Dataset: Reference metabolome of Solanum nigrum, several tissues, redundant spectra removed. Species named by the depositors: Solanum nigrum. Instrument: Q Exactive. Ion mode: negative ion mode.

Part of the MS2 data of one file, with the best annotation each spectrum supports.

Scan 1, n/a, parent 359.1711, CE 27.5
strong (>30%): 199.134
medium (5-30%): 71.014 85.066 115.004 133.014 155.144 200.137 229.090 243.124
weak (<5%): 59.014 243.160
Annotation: Tentative composition C17H27O8-. Estimated probability 0.88.
Peak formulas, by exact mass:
  243.124 = C12H19O5-
  199.134 = C11H19O3-
  155.144 = C10H19O-
  133.014 = C4H5O5-
  115.004 = C4H3O4-
  85.066 = C5H9O-
  71.014 = C3H3O2-

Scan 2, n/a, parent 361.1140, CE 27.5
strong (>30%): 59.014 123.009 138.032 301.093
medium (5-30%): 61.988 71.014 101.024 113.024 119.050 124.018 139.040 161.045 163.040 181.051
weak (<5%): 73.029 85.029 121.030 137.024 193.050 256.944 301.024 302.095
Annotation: Ion formula C15H21O10-; adduct and structure open. Class: Organooxygen compounds. Estimated probability 1.00.
Peak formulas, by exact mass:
  181.051 = C9H9O4-
  163.040 = C9H7O3-
  161.045 = C6H9O5-
  139.040 = C7H7O3-
  138.032 = C7H6O3-•
  124.018 = C6H4O3-•
  119.050 = C8H7O-
  113.024 = C5H5O3-
  101.024 = C4H5O3-
  85.029 = C4H5O2-
  73.029 = C3H5O2-
  71.014 = C3H3O2-
  59.014 = C2H3O2-

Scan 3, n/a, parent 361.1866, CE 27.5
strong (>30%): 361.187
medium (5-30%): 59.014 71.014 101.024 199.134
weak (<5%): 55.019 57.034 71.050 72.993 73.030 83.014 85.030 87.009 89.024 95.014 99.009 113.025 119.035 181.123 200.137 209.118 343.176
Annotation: C17H29O8-; most likely C17H30O8 as [M-H]-. No structure assigned. Estimated probability 0.99.
Peak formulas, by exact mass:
  361.187 = C17H29O8- precursor
  209.118 = C12H17O3-
  199.134 = C11H19O3-
  181.123 = C11H17O2-
  119.035 = C4H7O4-
  113.025 = C5H5O3-
  101.024 = C4H5O3-
  99.009 = C4H3O3-
  95.014 = C5H3O2-
  89.024 = C3H5O3-
  87.009 = C3H3O3-
  85.030 = C4H5O2-
  83.014 = C4H3O2-
  73.030 = C3H5O2-
  72.993 = C2HO3-
  71.014 = C3H3O2-
  59.014 = C2H3O2-
  57.034 = C3H5O-
  55.019 = C3H3O-

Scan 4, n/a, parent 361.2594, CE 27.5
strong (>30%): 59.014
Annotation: Ion formula C19H37O6-; adduct and structure open. Estimated probability 0.97.
Peak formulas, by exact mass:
  59.014 = C2H3O2-

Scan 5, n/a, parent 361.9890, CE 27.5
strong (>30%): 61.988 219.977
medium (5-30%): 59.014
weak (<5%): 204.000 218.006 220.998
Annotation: Not annotated.

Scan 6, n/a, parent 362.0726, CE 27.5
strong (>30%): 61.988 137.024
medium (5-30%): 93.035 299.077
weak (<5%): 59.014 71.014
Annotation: Precursor ion composition C13H16NO11-; no structure assigned.
Peak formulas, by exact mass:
  137.024 = C7H5O3-
  93.035 = C6H5O-
  59.014 = C2H3O2-

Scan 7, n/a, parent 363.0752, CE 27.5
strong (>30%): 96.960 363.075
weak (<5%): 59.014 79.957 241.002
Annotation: C14H19O9S-; most likely C14H20O9S as [M-H]-. No structure assigned. Class: Organooxygen compounds. Estimated probability 0.99.
Chance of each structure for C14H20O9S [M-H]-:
  O=S(=O)(O)OC1C(OCCc2ccccc2)OC(CO)C(O)C1O (in silico) (0.09)
  O=S(=O)(O)OC1C(O)C(CO)OC(OCCc2ccccc2)C1O (in silico) (0.04)
  none of these (0.87)
Peak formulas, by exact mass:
  363.075 = C14H19O9S- precursor
  241.002 = C6H9O8S-
  96.960 = HO4S-
  59.014 = C2H3O2-

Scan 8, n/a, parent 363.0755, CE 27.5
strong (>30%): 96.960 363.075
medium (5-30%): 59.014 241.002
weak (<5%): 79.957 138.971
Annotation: C14H19O9S-; most likely C14H20O9S as [M-H]-. No structure assigned. Class: Organooxygen compounds. Estimated probability 0.99.
Chance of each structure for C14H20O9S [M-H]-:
  O=S(=O)(O)OC1C(OCCc2ccccc2)OC(CO)C(O)C1O (in silico) (0.09)
  O=S(=O)(O)OC1C(O)C(CO)OC(OCCc2ccccc2)C1O (in silico) (0.04)
  none of these (0.87)
Peak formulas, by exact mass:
  363.075 = C14H19O9S- precursor
  241.002 = C6H9O8S-
  138.971 = C2H3O5S-
  96.960 = HO4S-
  59.014 = C2H3O2-

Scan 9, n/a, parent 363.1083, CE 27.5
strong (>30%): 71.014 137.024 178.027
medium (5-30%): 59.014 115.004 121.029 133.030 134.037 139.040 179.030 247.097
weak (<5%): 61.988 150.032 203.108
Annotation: C18H19O8-; most likely C18H20O8 as [M-H]-. No structure assigned. Class: Cinnamic acids and derivatives. Estimated probability 0.99.
Peak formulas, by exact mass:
  247.097 = C14H15O4-
  178.027 = C9H6O4-•
  139.040 = C7H7O3-
  137.024 = C7H5O3-
  134.037 = C8H6O2-•
  133.030 = C8H5O2-
  121.029 = C7H5O2-
  115.004 = C4H3O4-
  71.014 = C3H3O2-
  59.014 = C2H3O2-

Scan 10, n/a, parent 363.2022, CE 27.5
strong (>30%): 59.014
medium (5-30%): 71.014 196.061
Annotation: C17H31O8-; most likely C17H32O8 as [M-H]-. No structure assigned. Estimated probability 0.91.
Peak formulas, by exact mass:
  71.014 = C3H3O2-
  59.014 = C2H3O2-

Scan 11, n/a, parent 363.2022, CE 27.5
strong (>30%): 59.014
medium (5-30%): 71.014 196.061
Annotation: C17H31O8-; most likely C17H32O8 as [M-H]-. No structure assigned. Estimated probability 0.91.
Peak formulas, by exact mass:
  71.014 = C3H3O2-
  59.014 = C2H3O2-

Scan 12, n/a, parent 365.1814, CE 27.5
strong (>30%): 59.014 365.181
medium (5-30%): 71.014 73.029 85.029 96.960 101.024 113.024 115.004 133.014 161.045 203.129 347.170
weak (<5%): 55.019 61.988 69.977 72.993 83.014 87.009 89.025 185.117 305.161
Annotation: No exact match. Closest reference: 2-(6-hydroxy-2,6-dimethylocta-2,7-dienoxy)-6-(hydroxymethyl)oxane-3,4,5-triol, C=CC(C)(O)CCC=C(C)COC1OC(CO)C(O)C(O)C1O ([M-H]- 331.1762), shifted by +34.0055 (+H2O2). That gives C16H30O9 ([M-H]-). The formula is firmer than the structure.
Peak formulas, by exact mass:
  365.181 = C16H29O9- precursor
  203.129 = C10H19O4-
  161.045 = C6H9O5-
  133.014 = C4H5O5-
  113.024 = C5H5O3-
  101.024 = C4H5O3-
  89.025 = C3H5O3-
  87.009 = C3H3O3-
  85.029 = C4H5O2-
  83.014 = C4H3O2-
  73.029 = C3H5O2-
  72.993 = C2HO3-
  71.014 = C3H3O2-
  59.014 = C2H3O2-
  55.019 = C3H3O-

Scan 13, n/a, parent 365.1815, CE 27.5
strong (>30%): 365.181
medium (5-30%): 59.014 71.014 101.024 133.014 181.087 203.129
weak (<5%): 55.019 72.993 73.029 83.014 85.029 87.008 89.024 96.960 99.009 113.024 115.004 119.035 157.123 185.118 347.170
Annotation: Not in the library, but it fragments like 2-(6-hydroxy-2,6-dimethylocta-2,7-dienoxy)-6-(hydroxymethyl)oxane-3,4,5-triol (C=CC(C)(O)CCC=C(C)COC1OC(CO)C(O)C(O)C1O) offset by +34.0055 = +H2O2. Ion C16H29O9-, neutral C16H30O9. The link is tentative.
Peak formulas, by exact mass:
  365.181 = C16H29O9- precursor
  203.129 = C10H19O4-
  185.118 = C10H17O3-
  133.014 = C4H5O5-
  119.035 = C4H7O4-
  113.024 = C5H5O3-
  101.024 = C4H5O3-
  99.009 = C4H3O3-
  89.024 = C3H5O3-
  87.008 = C3H3O3-
  85.029 = C4H5O2-
  83.014 = C4H3O2-
  73.029 = C3H5O2-
  72.993 = C2HO3-
  71.014 = C3H3O2-
  59.014 = C2H3O2-
  55.019 = C3H3O-

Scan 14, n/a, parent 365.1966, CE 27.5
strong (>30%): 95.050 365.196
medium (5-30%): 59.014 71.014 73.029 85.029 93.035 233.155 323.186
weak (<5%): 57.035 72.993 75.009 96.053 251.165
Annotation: C20H29O6-; most likely C20H30O6 as [M-H]-. No structure assigned. Estimated probability 0.97.
Chance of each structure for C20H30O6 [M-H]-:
  CC12CCCC3(C)C1C(CC(C)(O)C31CCC3(COC(O)C3)O1)OC2=O (0.06)
  CC1(C)CCCC2(C)C1C(=O)C(O)C(C)(O)C21CCC2(COC(=O)C2)O1 (in silico) (0.05)
  none of these (0.89)
Peak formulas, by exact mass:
  365.196 = C20H29O6- precursor
  323.186 = C18H27O5- loss of C2H2O
  233.155 = C15H21O2-
  95.050 = C6H7O-
  93.035 = C6H5O-
  85.029 = C4H5O2-
  73.029 = C3H5O2-
  72.993 = C2HO3-
  71.014 = C3H3O2-
  59.014 = C2H3O2-

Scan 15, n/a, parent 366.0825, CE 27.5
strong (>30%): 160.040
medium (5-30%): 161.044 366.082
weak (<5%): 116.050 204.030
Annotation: C16H16NO9-; most likely C16H17NO9 as [M-H]-. No structure assigned. Estimated probability 1.00.
Chance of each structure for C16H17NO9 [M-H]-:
  Xanthurenate-8-O-glucoside, O=C(O)c1cc(O)c2cccc(OC3OC(CO)C(O)C(O)C3O)c2n1 (0.35)
  Zeanoside B, O=C(O)c1cc(=O)[nH]c2c(OC3OC(CO)C(O)C(O)C3O)cccc12 (0.16)
  O=C(O)c1cc(OC2OC(CO)C(O)C(O)C2O)nc2c(O)cccc12 (in silico) (0.03)
  none of these (0.46)
Peak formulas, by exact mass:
  366.082 = C16H16NO9- precursor
  204.030 = C10H6NO4-
  160.040 = C9H6NO2-

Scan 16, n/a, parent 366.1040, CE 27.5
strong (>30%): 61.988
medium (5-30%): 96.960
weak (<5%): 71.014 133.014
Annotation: The ion is best explained as C13H20NO11-.
Peak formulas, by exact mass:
  71.014 = C3H3O2-

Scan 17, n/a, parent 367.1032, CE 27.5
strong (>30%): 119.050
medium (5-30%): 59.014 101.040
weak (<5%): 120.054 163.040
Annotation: C17H19O9-; most likely C17H20O9 as [M-H]-. No structure assigned. Class: Organooxygen compounds. Estimated probability 0.98.
Peak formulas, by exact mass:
  163.040 = C9H7O3-
  119.050 = C8H7O-
  101.040 = C8H5-
  59.014 = C2H3O2-

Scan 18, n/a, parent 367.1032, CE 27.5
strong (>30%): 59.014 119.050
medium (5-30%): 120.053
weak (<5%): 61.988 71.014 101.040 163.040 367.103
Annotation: C17H19O9-; most likely C17H20O9 as [M-H]-. No structure assigned. Class: Organooxygen compounds. Estimated probability 0.95.
Peak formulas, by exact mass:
  367.103 = C17H19O9- precursor
  119.050 = C8H7O-
  101.040 = C8H5-
  71.014 = C3H3O2-
  59.014 = C2H3O2-

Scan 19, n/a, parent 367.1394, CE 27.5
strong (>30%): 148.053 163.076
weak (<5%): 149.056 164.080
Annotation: C18H23O8-; most likely C18H24O8 as [M-H]-. No structure assigned. Estimated probability 0.97.
Peak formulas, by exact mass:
  163.076 = C10H11O2-
  148.053 = C9H8O2-•

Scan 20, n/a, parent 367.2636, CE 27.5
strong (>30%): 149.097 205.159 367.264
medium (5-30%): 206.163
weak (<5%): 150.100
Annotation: C25H35O2-; most likely C25H36O2 as [M-H]-. No structure assigned. Class: Benzene and substituted derivatives. Estimated probability 1.00.
Chance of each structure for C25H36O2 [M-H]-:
  CC(C)(C)CC(C)(C)c1ccc(O)c(Cc2cc(C(C)(C)C)ccc2O)c1 (in silico) (0.18)
  CC(C)(C)c1cc(Cc2cccc(C(C)(C)C)c2O)c(O)c(C(C)(C)C)c1 (0.04)
  CC(C)(C)c1ccc(O)c(Cc2cc(C(C)(C)C)cc(C(C)(C)C)c2O)c1 (in silico) (0.03)
  none of these (0.75)
Peak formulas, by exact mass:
  367.264 = C25H35O2- precursor
  205.159 = C14H21O-
  149.097 = C10H13O-
